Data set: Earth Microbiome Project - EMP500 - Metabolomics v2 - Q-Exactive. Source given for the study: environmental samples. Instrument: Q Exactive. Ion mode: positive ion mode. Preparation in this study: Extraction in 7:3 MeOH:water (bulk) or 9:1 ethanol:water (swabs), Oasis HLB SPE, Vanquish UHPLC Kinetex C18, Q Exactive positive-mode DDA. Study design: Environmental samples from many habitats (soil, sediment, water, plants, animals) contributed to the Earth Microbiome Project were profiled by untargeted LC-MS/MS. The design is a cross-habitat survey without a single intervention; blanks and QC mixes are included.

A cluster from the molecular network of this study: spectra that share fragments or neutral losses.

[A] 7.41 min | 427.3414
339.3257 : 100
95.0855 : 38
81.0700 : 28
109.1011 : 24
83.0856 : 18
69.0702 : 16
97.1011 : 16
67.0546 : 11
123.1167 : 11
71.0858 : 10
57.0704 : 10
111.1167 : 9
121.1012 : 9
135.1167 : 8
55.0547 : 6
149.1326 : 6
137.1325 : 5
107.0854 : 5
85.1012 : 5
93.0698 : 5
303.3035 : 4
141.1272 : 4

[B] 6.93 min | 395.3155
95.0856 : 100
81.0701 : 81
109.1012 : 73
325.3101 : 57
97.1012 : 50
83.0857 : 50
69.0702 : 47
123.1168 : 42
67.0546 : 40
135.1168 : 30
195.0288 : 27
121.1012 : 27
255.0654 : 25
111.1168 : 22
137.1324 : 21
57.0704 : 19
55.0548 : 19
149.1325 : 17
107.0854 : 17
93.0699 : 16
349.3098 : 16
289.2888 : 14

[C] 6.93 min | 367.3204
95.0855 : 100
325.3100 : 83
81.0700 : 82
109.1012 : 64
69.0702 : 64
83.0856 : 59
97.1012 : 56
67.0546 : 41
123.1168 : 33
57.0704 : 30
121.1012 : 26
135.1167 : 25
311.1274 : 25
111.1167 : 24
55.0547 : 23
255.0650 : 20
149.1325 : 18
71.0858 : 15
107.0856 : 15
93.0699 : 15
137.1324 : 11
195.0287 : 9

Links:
B - C: 27.9951 (+CO)
A - B: 32.0259 (+CH4O)

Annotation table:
C: Assigned ions: 325.3100 C21H41O2+, 95.0855 C7H11+. [M+H-H2O]+ of MG 20:1, C23H44O4.
B: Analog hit: MG 18:1 | [M+H-H2O]+ | delta +56.0262 | +C3H4O. Ion formula C24H43O4+. The link is tentative.
A: Tentative composition C25H47O5+. Another ion of the same compound would help confirm this.
